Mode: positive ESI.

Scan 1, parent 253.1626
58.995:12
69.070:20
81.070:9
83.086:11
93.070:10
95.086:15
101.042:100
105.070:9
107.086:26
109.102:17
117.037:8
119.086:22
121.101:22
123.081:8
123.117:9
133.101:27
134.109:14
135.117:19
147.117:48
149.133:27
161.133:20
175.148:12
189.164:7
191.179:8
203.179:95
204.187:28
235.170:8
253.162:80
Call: Best ion formula, uncertain: C15H25OS+. Estimated probability 0.75. RT = 7.3 min.
Fragment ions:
  58.995: C2H3S+
  69.070: C5H9+
  81.070: C6H9+
  83.086: C6H11+
  93.070: C7H9+
  95.086: C7H11+
  101.042: C5H9S+
  105.070: C8H9+
  107.086: C8H11+
  109.102: C8H13+
  117.037: C5H9OS+
  119.086: C9H11+
  121.101: C9H13+
  123.081: C8H11O+
  123.117: C9H15+
  133.101: C10H13+
  134.109: C10H14+•
  135.117: C10H15+
  147.117: C11H15+
  149.133: C11H17+
  161.133: C12H17+ (C3H8OS lost)
  175.148: C13H19+ (C2H6OS lost)
  189.164: C14H21+ (CH4OS lost)
  191.179: C14H23+ (CH2OS lost)
  203.179: C15H23+ (H2OS lost)
  204.187: C15H24+•
  253.162: C15H25OS+ precursor

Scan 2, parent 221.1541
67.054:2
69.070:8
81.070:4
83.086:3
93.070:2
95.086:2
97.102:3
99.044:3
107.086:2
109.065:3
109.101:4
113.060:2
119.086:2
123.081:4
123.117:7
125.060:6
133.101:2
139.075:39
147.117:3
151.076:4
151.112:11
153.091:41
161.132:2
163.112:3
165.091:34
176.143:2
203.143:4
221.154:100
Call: Composition C14H21O2+; not identified further. Estimated probability 1.00. RT = 7.3 min.
Fragment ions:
  67.054: C5H7+
  69.070: C5H9+
  81.070: C6H9+
  83.086: C6H11+
  93.070: C7H9+
  95.086: C7H11+
  97.102: C7H13+
  99.044: C5H7O2+
  107.086: C8H11+
  109.065: C7H9O+
  109.101: C8H13+
  113.060: C6H9O2+
  119.086: C9H11+
  123.081: C8H11O+ (C6H10O lost)
  123.117: C9H15+ (C5H6O2 lost)
  125.060: C7H9O2+ (C7H12 lost)
  133.101: C10H13+ (C4H8O2 lost)
  139.075: C8H11O2+ (C6H10 lost)
  147.117: C11H15+ (C3H6O2 lost)
  151.076: C9H11O2+ (C5H10 lost)
  151.112: C10H15O+ (C4H6O lost)
  153.091: C9H13O2+ (C5H8 lost)
  161.132: C12H17+ (C2H4O2 lost)
  163.112: C11H15O+ (C3H6O lost)
  165.091: C10H13O2+ (C4H8 lost)
  203.143: C14H19O+ (H2O lost)
  221.154: C14H21O2+ precursor

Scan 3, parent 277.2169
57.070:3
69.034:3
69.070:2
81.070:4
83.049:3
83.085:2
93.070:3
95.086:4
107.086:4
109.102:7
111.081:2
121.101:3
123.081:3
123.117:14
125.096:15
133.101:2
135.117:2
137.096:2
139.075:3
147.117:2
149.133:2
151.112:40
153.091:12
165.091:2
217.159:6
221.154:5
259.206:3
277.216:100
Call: Composition C18H29O2+; not identified further. Possibly formed in the source. Estimated probability 1.00. RT = 7.2 min.
Fragment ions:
  57.070: C4H9+
  69.034: C4H5O+
  69.070: C5H9+
  81.070: C6H9+
  83.049: C5H7O+
  83.085: C6H11+
  93.070: C7H9+
  95.086: C7H11+
  107.086: C8H11+
  109.102: C8H13+
  121.101: C9H13+
  123.081: C8H11O+
  123.117: C9H15+
  125.096: C8H13O+
  133.101: C10H13+
  135.117: C10H15+
  139.075: C8H11O2+
  147.117: C11H15+
  149.133: C11H17+
  151.112: C10H15O+
  153.091: C9H13O2+
  165.091: C10H13O2+
  217.159: C15H21O+ (C3H8O lost)
  221.154: C14H21O2+ (C4H8 lost)
  259.206: C18H27O+ (H2O lost)
  277.216: C18H29O2+ precursor

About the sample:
Study organism: Cyanobacteria
Mass spectrometer: Q Exactive
Study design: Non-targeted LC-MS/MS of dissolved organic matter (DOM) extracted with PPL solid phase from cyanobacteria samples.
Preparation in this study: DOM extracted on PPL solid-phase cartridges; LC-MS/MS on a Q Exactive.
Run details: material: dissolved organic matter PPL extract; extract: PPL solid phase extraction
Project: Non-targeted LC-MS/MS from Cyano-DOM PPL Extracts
